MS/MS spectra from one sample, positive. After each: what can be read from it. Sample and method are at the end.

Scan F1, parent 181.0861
135.081[100][C9H11O+ loss of CH2O2] 163.076[48][C10H11O2+ loss of H2O] 99.044[42][C5H7O2+ loss of C5H6O] 181.086[36][precursor]
121.065[30][C8H9O+ loss of C2H4O2] 107.086[22][C8H11+ loss of C2H2O3] 56.965[22] 93.070[18][C7H9+ loss of C3H4O3]
121.101[14] 95.049[11][C6H7O+ loss of C4H6O2] 107.049[10][C7H7O+ loss of C3H6O2] 97.991[9]
79.055[9][C6H7+] 116.002[7] 135.117[7] 117.070[7][C9H9+ loss of CH2O2 + H2O]
163.112[6] 91.054[6][C7H7+ loss of C3H6O3] 123.081[6] 71.049[6][C4H7O+]
149.060[5][C9H9O2+ loss of CH4O] 81.070[4][C6H9+] 109.065[4][C7H9O+ loss of C3H4O2] 55.018[4][C3H3O+]
97.065[4] 57.034[4] 136.084[4] 95.086[3]
67.055[3] 83.049[3] 145.102[3]
Annotation: The ion is C10H13O3+. Estimated probability 1.00. RT 3.6 min.

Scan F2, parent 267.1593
267.158[100][precursor] 249.148[95][C15H21O3+ loss of H2O] 209.117[91][C12H17O3+ loss of C3H6O] 111.081[82][C7H11O+]
127.112[57][C8H15O+] 231.138[57][C15H19O2+ loss of 2 H2O] 121.101[56] 123.080[53]
191.107[50][C12H15O2+ loss of C3H8O2] 163.112[48][C11H15O+] 99.044[48][C5H7O2+] 95.086[46][C7H11+]
121.065[46][C8H9O+] 207.138[45][C13H19O2+ loss of C2H4O2] 107.086[45][C8H11+] 93.070[45][C7H9+]
155.107[44][C9H15O2+] 97.065[40][C6H9O+] 71.049[39][C4H7O+] 145.101[39][C11H13+]
125.096[39] 189.128[39][C13H17O+ loss of C2H6O3] 119.086[39][C9H11+] 81.070[38][C6H9+]
161.096[38][C11H13O+] 139.112[37][C9H15O+] 109.065[36][C7H9O+] 105.070[34][C8H9+]
213.128[33][C15H17O+ loss of 3 H2O] 171.117[32][C13H15+ loss of C2H8O4] 249.185[32] 167.107[30][C10H15O2+]
85.065[30][C5H9O+] 149.096[29][C10H13O+] 203.143[28][C14H19O+ loss of CH2O2 + H2O] 133.101[28]
Annotation: The ion is C15H23O4+. Estimated probability 1.00. RT 3.7 min.

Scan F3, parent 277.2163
69.070[100][C5H9+] 95.086[95][C7H11+] 107.086[83][C8H11+] 121.101[81]
149.133[80][C11H17+] 93.070[77][C7H9+] 99.044[75][C5H7O2+] 133.101[70]
201.164[69][C15H21+ loss of C3H8O2] 119.086[62][C9H11+] 81.070[59][C6H9+] 137.060[56][C8H9O2+]
277.216[55][precursor] 145.101[53][C11H13+] 109.101[52][C8H13+] 159.117[51][C12H15+]
109.065[49][C7H9O+] 105.070[43][C8H9+] 149.096[42][C10H13O+] 111.117[37][C8H15+]
259.205[35][C18H27O+ loss of H2O] 147.117[34] 135.117[34] 123.081[33]
173.133[33][C13H17+] 199.149[31][C15H19+ loss of C3H10O2] 157.101[30] 139.112[30][C9H15O+]
125.096[29] 131.086[27][C10H11+] 135.080[26][C9H11O+] 71.049[26][C4H7O+]
171.117[26] 241.195[26][C18H25+ loss of 2 H2O] 85.065[25][C5H9O+] 67.055[25][C5H7+]
Annotation: The ion is C18H29O2+. Estimated probability 1.00. RT 3.7 min.

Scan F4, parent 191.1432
191.143[100][precursor] 133.101[78] 173.133[61][C13H17+ loss of H2O] 131.086[45][C10H11+ loss of C3H8O]
105.070[38][C8H9+ loss of C5H10O] 107.086[32][C8H11+ loss of C5H8O] 109.101[31][C8H13+ loss of C5H6O] 147.117[26]
145.101[21][C11H13+ loss of C2H6O] 121.101[20] 149.133[19][C11H17+ loss of C2H2O] 135.081[18][C9H11O+ loss of C4H8]
149.096[16][C10H13O+ loss of C3H6] 95.086[15][C7H11+ loss of C6H8O] 109.065[14][C7H9O+ loss of C6H10] 119.086[14][C9H11+ loss of C4H8O]
93.070[12][C7H9+ loss of C6H10O] 81.070[12][C6H9+] 95.049[10][C6H7O+ loss of C7H12] 173.097[9]
71.050[8][C4H7O+] 97.065[8][C6H9O+ loss of C7H10] 163.112[8][C11H15O+ loss of C2H4] 91.054[8][C7H7+]
85.065[7][C5H9O+] 167.977[7] 69.070[7][C5H9+] 121.065[7][C8H9O+ loss of C5H10]
131.049[6] 135.117[6] 67.055[6][C5H7+] 137.097[5][C9H13O+ loss of C4H6]
128.020[5] 117.070[5][C9H9+ loss of C4H10O] 123.081[5] 79.055[5][C6H7+]
Annotation: The ion is C13H19O+. Estimated probability 1.00. RT 3.7 min.

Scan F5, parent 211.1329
99.044[100][C5H7O2+] 133.101[68] 85.065[67][C5H9O+] 113.060[41][C6H9O2+ loss of C6H10O]
175.112[34][C12H15O+ loss of 2 H2O] 101.060[31][C5H9O2+] 193.122[28][C12H17O2+ loss of H2O] 135.117[28]
105.070[26][C8H9+] 119.086[22][C9H11+ loss of C3H8O3] 147.117[22] 175.148[21]
153.091[20][C9H13O2+ loss of C3H6O] 93.070[19][C7H9+] 107.086[18][C8H11+] 81.070[18][C6H9+]
55.055[18][C4H7+] 95.086[17][C7H11+] 157.101[17][C12H13+ loss of 3 H2O] 71.049[15][C4H7O+]
178.046[14] 67.055[12][C5H7+] 83.049[12][C5H7O+] 151.112[12][C10H15O+ loss of C2H4O2]
109.065[11][C7H9O+] 211.132[11][precursor] 109.101[11][C8H13+] 79.054[10][C6H7+]
95.049[10][C6H7O+] 135.081[9][C9H11O+ loss of C3H8O2] 187.052[9] 107.049[8][C7H7O+]
91.054[8][C7H7+] 165.128[8][C11H17O+ loss of CH2O2] 83.086[8][C6H11+] 123.080[8]
Annotation: The ion is C12H19O3+. Estimated probability 1.00. RT 3.7 min.

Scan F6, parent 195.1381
81.070[100][C6H9+] 135.117[72] 93.070[69][C7H9+] 67.055[56][C5H7+]
107.086[42][C8H11+ loss of C4H8O2] 133.101[42] 95.086[40][C7H11+] 195.138[38][precursor]
149.133[35][C11H17+ loss of CH2O2] 159.117[33][C12H15+ loss of 2 H2O] 177.127[30][C12H17O+ loss of H2O] 79.054[28][C6H7+]
91.054[27][C7H7+] 121.101[20] 69.070[20][C5H9+] 131.086[19][C10H11+ loss of C2H8O2]
83.086[17][C6H11+] 117.070[17][C9H9+ loss of C3H10O2] 97.065[14][C6H9O+ loss of C6H10O] 55.055[13][C4H7+]
85.065[12][C5H9O+] 83.049[11][C5H7O+] 105.070[11][C8H9+ loss of C4H10O2] 111.081[11][C7H11O+ loss of C5H8O]
135.081[10][C9H11O+ loss of C3H8O] 71.050[10][C4H7O+] 81.034[9][C5H5O+] 121.065[9][C8H9O+ loss of C4H10O]
119.086[9][C9H11+ loss of C3H8O2] 95.049[8][C6H7O+] 149.096[8][C10H13O+ loss of C2H6O] 113.964[8]
109.101[8][C8H13+ loss of C4H6O2] 151.112[8][C10H15O+ loss of C2H4O] 177.092[7] 136.120[7]
Annotation: The ion is C12H19O2+. Estimated probability 1.00. RT 3.7 min.

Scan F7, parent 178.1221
178.123[100][precursor] 119.049[25][C8H7O+ loss of C3H9N] 91.054[10][C7H7+ loss of C4H9NO] 58.066[10][C3H8N+]
122.060[9][C7H8NO+ loss of C4H8] 159.117[8] 93.070[8][C7H9+ loss of C4H7NO] 133.101[6]
81.070[6][C6H9+ loss of C5H7NO] 147.044[4] 105.070[3][C8H9+ loss of C3H7NO] 131.085[3][C10H11+ loss of CH5NO]
79.054[3][C6H7+ loss of C5H9NO] 67.055[3][C5H7+] 95.086[3][C7H11+ loss of C4H5NO] 107.086[3][C8H11+ loss of C3H5NO]
117.070[3][C9H9+ loss of C2H7NO] 119.086[3][C9H11+ loss of C2H5NO] 149.133[3] 135.117[2]
97.065[2][C6H9O+ loss of C5H7N] 161.060[2] 121.101[2] 161.133[2]
95.049[2][C6H7O+ loss of C5H9N] 55.018[1][C3H3O+] 160.121[1] 80.050[1][C5H6N+ loss of C6H10O]
135.080[1][C9H11O+ loss of C2H5N] 121.065[1][C8H9O+ loss of C3H7N] 133.065[1][C9H9O+ loss of C2H7N] 83.086[1]
109.065[1] 69.070[1] 85.065[1] 83.049[1]
Annotation: The ion is C11H16NO+. Estimated probability 1.00. RT 3.8 min.
Chance of each structure for C11H16NO [M]+: (2-formylphenyl)methyl-trimethylazanium, C[N+](C)(C)Cc1ccccc1C=O: 0.16 | trimethyl(phenacyl)azanium, C[N+](C)(C)CC(=O)c1ccccc1: 0.09 | (3-formylphenyl)methyl-trimethylazanium, C[N+](C)(C)Cc1cccc(C=O)c1: 0.06 | not listed: 0.69

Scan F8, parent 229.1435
109.101[100][C8H13+] 67.055[59][C5H7+] 229.144[39][precursor] 173.117[30][C9H17O3+ loss of C3H4O]
57.034[12][C3H5O+] 155.107[11][C9H15O2+ loss of C3H6O2] 119.086[9][C9H11+] 81.070[8][C6H9+]
83.086[7][C6H11+] 95.086[7][C7H11+] 137.096[6][C9H13O+ loss of C3H8O3] 91.054[5][C7H7+]
111.081[4][C7H11O+] 110.105[4] 55.055[4] 59.050[4]
93.070[4] 71.050[4] 103.039[4] 85.065[3]
Annotation: Ion C12H21O4+, likely [M+H]+ of C12H20O4; structure open. Estimated probability 0.96. RT 3.8 min.

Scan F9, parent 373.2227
83.086[100][C6H11+] 175.097[94][C8H15O4+] 125.096[68] 111.081[51][C7H11O+]
189.112[49][C9H17O4+] 97.101[48][C7H13+] 55.055[34][C4H7+] 129.091[30][C7H13O2+]
139.075[23][C8H11O2+] 157.086[23][C8H13O3+] 107.086[22][C8H11+] 69.070[21][C5H9+]
93.070[19][C7H9+] 81.070[17][C6H9+] 67.055[16][C5H7+] 95.086[15][C7H11+]
373.223[14][precursor] 143.107[13][C8H15O2+] 79.055[12][C6H7+] 121.101[12]
171.102[11][C9H15O3+] 109.101[11][C8H13+] 153.091[10][C9H13O2+] 109.065[10][C7H9O+]
123.081[10] 99.044[10][C5H7O2+] 137.096[10][C9H13O+] 167.107[10][C10H15O2+]
135.081[10][C9H11O+] 149.096[9][C10H13O+] 133.101[9] 169.086[9][C9H13O3+]
251.165[9][C15H23O3+] 95.049[9][C6H7O+] 355.213[8][C19H31O6+ loss of H2O] 83.049[8][C5H7O+]
Annotation: Ion formula probably C19H33O7+. Estimated probability 0.81. RT 3.9 min.

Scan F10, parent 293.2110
99.044[100][C5H7O2+] 107.086[100][C8H11+] 275.200[81][C18H27O2+ loss of H2O] 147.117[78]
95.086[73][C7H11+] 119.086[67][C9H11+] 127.112[67][C8H15O+] 159.117[63][C12H15+]
93.070[61][C7H9+] 293.210[61][precursor] 123.080[60] 149.096[57][C10H13O+]
81.070[57][C6H9+] 133.101[54] 105.070[53][C8H9+] 109.101[52][C8H13+]
71.049[51][C4H7O+] 121.101[49] 137.096[48][C9H13O+] 155.107[47][C9H15O2+]
217.159[45][C15H21O+ loss of C3H8O2] 151.112[44][C10H15O+] 145.101[41][C11H13+] 131.086[41][C10H11+]
125.096[41] 109.065[39][C7H9O+] 199.148[39][C15H19+ loss of C3H10O3] 135.117[33]
189.127[33][C13H17O+] 257.190[32][C18H25O+ loss of 2 H2O] 95.049[32][C6H7O+] 171.117[31]
163.112[31][C11H15O+] 111.080[30][C7H11O+] 135.081[30][C9H11O+] 67.055[28][C5H7+]
Annotation: The ion is C18H29O3+. Likely class: Fatty Acyls. Estimated probability 1.00. RT 3.9 min.

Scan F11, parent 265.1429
207.102[100][C12H15O3+ loss of C3H6O] 99.044[49][C5H7O2+] 161.096[20][C11H13O+] 189.091[15][C12H13O2+ loss of C3H8O2]
265.143[13][precursor] 147.081[11][C10H11O+] 247.133[11][C15H19O3+ loss of H2O] 119.086[8][C9H11+]
159.117[6][C12H15+] 105.070[6][C8H9+] 247.169[6] 95.086[5][C7H11+]
121.101[5] 205.123[5][C13H17O2+ loss of C2H4O2] 81.070[5][C6H9+] 133.101[5]
145.101[5][C11H13+] 208.105[5] 229.122[5][C15H17O2+ loss of 2 H2O] 187.112[4][C13H15O+ loss of C2H6O3]
71.049[4][C4H7O+] 109.065[4][C7H9O+] 149.096[4] 107.086[4]
109.101[4] 93.070[4] 163.112[3]
Annotation: The ion is C15H21O4+. Estimated probability 1.00. RT 3.9 min.

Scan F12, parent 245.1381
125.096[100] 97.101[82][C7H13+] 189.112[78][C9H17O4+ loss of C3H4O] 245.138[63][precursor]
83.086[23][C6H11+] 107.086[22][C8H11+] 55.055[18][C4H7+] 171.102[15][C9H15O3+ loss of C3H6O2]
57.034[14][C3H5O+] 67.055[12][C5H7+] 227.128[9][C12H19O4+ loss of H2O] 135.080[9][C9H11O+]
81.070[8][C6H9+] 79.054[7][C6H7+] 143.107[7][C8H15O2+] 153.091[7][C9H13O2+ loss of C3H8O3]
69.034[6][C4H5O+] 93.070[6][C7H9+] 69.070[4][C5H9+] 109.101[4][C8H13+]
Annotation: The ion is C12H21O5+. Estimated probability 1.00. RT 3.9 min.

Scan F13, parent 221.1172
109.028[100][C6H5O2+] 119.086[37][C9H11+] 193.122[36][C12H17O2+ loss of CO] 221.117[36][precursor]
147.117[35] 157.101[32][C12H13+ loss of CH2O2 + H2O] 123.044[30][C7H7O2+ loss of C6H10O] 105.070[28][C8H9+]
175.112[25][C12H15O+ loss of CH2O2] 151.039[24][C8H7O3+ loss of C5H10] 81.034[21][C5H5O+] 95.049[19][C6H7O+]
91.054[19][C7H7+] 133.065[17][C9H9O+ loss of C4H8O2] 81.070[16][C6H9+] 165.128[15][C11H17O+ loss of C2O2]
93.070[14][C7H9+] 133.101[14] 129.070[12][C10H9+ loss of C3H8O3] 95.086[12][C7H11+]
107.086[12][C8H11+] 147.080[11][C10H11O+ loss of C3H6O2] 67.055[10][C5H7+] 79.054[8][C6H7+]
131.086[8][C10H11+ loss of C3H6O3] 121.101[7] 135.080[7][C9H11O+ loss of C4H6O2] 161.096[7][C11H13O+ loss of C2H4O2]
55.055[6][C4H7+] 109.101[6][C8H13+] 109.065[6][C7H9O+] 203.107[6][C13H15O2+ loss of H2O]
123.080[6] 137.060[6][C8H9O2+ loss of C5H8O] 83.086[6][C6H11+] 83.049[6][C5H7O+]
Annotation: The ion is C13H17O3+. Estimated probability 1.00. RT 3.9 min.

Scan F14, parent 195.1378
81.070[100][C6H9+] 93.070[69][C7H9+] 67.055[60][C5H7+] 107.086[46][C8H11+ loss of C4H8O2]
135.117[44] 95.086[39][C7H11+] 159.117[35][C12H15+ loss of 2 H2O] 133.101[33]
195.138[33][precursor] 149.133[33][C11H17+ loss of CH2O2] 79.054[30][C6H7+] 121.101[27]
81.034[24][C5H5O+] 91.054[23][C7H7+] 131.086[23][C10H11+ loss of C2H8O2] 69.070[22][C5H9+]
177.128[21][C12H17O+ loss of H2O] 85.065[21][C5H9O+] 97.065[19][C6H9O+ loss of C6H10O] 83.049[18][C5H7O+]
83.086[16][C6H11+] 55.055[15][C4H7+] 121.065[15][C8H9O+ loss of C4H10O] 117.070[14][C9H9+ loss of C3H10O2]
105.070[12][C8H9+ loss of C4H10O2] 101.060[12][C5H9O2+ loss of C7H10] 135.080[12][C9H11O+ loss of C3H8O] 151.112[11][C10H15O+ loss of C2H4O]
71.049[11][C4H7O+] 95.049[11][C6H7O+] 109.101[10][C8H13+ loss of C4H6O2] 119.086[10][C9H11+ loss of C3H8O2]
113.964[10] 177.164[9] 109.065[9][C7H9O+ loss of C5H10O] 57.034[8][C3H5O+]
Annotation: The ion is C12H19O2+. Estimated probability 1.00. RT 4.0 min.

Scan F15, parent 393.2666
125.096[100] 99.044[98][C5H7O2+] 393.264[88][precursor] 127.112[83][C8H15O+]
107.086[78][C8H11+] 95.086[72][C7H11+] 123.080[72] 109.065[71][C7H9O+]
133.101[65] 93.070[63][C7H9+] 163.112[59][C11H15O+] 121.101[56]
205.122[53][C13H17O2+] 71.050[52][C4H7O+] 85.065[52][C5H9O+] 83.049[51][C5H7O+]
135.081[50][C9H11O+] 81.070[50][C6H9+] 155.107[49][C9H15O2+] 109.101[48][C8H13+]
147.117[47] 149.096[44][C10H13O+] 119.086[44][C9H11+] 95.049[42][C6H7O+]
153.091[41][C9H13O2+] 145.101[40][C11H13+] 187.112[40][C13H15O+] 159.117[38][C12H15+]
99.081[38][C6H11O+] 127.075[38][C7H11O2+] 165.091[36][C10H13O2+] 149.023[36]
161.096[36][C11H13O+] 151.112[35][C10H15O+] 121.065[34][C8H9O+] 137.096[34][C9H13O+]
Annotation: Level 4: C20H40O5S | [M+H]+. RT 4.0 min.

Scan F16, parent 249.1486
59.050[100][C3H7O+] 109.065[86][C7H9O+] 249.148[23][precursor] 135.080[23][C9H11O+]
121.065[19][C8H9O+] 57.070[19][C4H9+] 145.101[19][C11H13+] 93.070[18][C7H9+]
189.128[17][C13H17O+ loss of C2H4O2] 231.138[16][C15H19O2+ loss of H2O] 125.096[16] 81.070[16][C6H9+]
107.086[15][C8H11+] 121.101[14] 171.117[13][C13H15+ loss of C2H6O3] 119.085[13][C9H11+]
85.065[13][C5H9O+] 133.101[13] 95.085[12][C7H11+] 147.117[11]
105.070[11][C8H9+] 173.096[10][C12H13O+ loss of C3H8O2] 123.081[10] 109.101[10][C8H13+]
67.055[9][C5H7+] 79.054[9][C6H7+] 161.097[9][C11H13O+ loss of C4H8O2] 95.049[9][C6H7O+]
149.096[9][C10H13O+] 131.085[8][C10H11+] 97.065[8][C6H9O+] 163.112[8][C11H15O+ loss of C4H6O2]
213.128[8][C15H17O+ loss of 2 H2O] 191.106[7][C12H15O2+ loss of C3H6O] 69.070[7][C5H9+] 97.101[7][C7H13+]
Annotation: The ion is C15H21O3+. Estimated probability 1.00. RT 4.0 min.

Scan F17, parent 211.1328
81.034[100][C5H5O+] 193.122[62][C12H17O2+ loss of H2O] 83.086[48][C6H11+] 95.049[40][C6H7O+]
83.049[34][C5H7O+] 175.112[29][C12H15O+ loss of 2 H2O] 211.133[27][precursor] 81.070[27][C6H9+]
157.101[27][C12H13+ loss of 3 H2O] 133.101[25] 119.086[25][C9H11+ loss of C3H8O3] 91.054[23][C7H7+]
105.070[22][C8H9+] 147.117[22] 79.054[20][C6H7+] 93.070[19][C7H9+]
67.055[18][C5H7+] 55.055[18][C4H7+] 111.080[17][C7H11O+] 99.044[16][C5H7O2+]
131.086[15][C10H11+ loss of C2H8O3] 129.070[13][C10H9+ loss of C2H10O3] 95.086[13][C7H11+] 107.086[13][C8H11+]
85.065[11][C5H9O+] 121.101[11] 149.096[10][C10H13O+ loss of C2H6O2] 97.101[9][C7H13+]
109.065[9][C7H9O+] 135.117[8] 69.070[8][C5H9+] 69.034[7][C4H5O+]
71.049[7][C4H7O+] 107.049[7][C7H7O+] 113.060[7][C6H9O2+ loss of C6H10O] 165.127[6][C11H17O+ loss of CH2O2]
Annotation: The ion is C12H19O3+. Estimated probability 1.00. RT 4.0 min.

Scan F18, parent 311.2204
293.211[100][C18H29O3+ loss of H2O] 163.112[33][C11H15O+] 125.096[32] 71.086[29][C5H11+]
275.200[28][C18H27O2+ loss of 2 H2O] 99.080[27][C6H11O+] 97.101[26][C7H13+] 95.049[25][C6H7O+]
109.101[23][C8H13+] 83.086[23][C6H11+] 107.086[21][C8H11+] 81.070[21][C6H9+]
95.086[21][C7H11+] 139.112[20][C9H15O+] 67.055[19][C5H7+] 151.112[17][C10H15O+]
93.070[17][C7H9+] 189.112[16][C9H17O4+] 55.055[15][C4H7+] 149.096[13][C10H13O+]
155.107[13][C9H15O2+] 223.133[13][C13H19O3+ loss of C5H12O] 119.086[12][C9H11+] 195.138[12][C12H19O2+]
133.101[11] 177.128[11][C12H17O+] 311.220[11][precursor] 121.101[11]
153.091[10][C9H13O2+] 79.054[10][C6H7+] 135.117[9] 145.101[9][C11H13+]
165.128[9][C11H17O+] 111.080[9][C7H11O+] 131.086[9][C10H11+] 193.122[8][C12H17O2+]
Annotation: The ion is C18H31O4+. Estimated probability 1.00. RT 4.0 min.

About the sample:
Source: Homo sapiens
Acquired on: Q Exactive
Sample: method: C18 positive ESI, Q Exactive; material: feces; extract: ethanol-water (9:1); clinical group: healthy
Project: Amerindians UrbanizationGradient
Tags: feces, urine, skin, urban
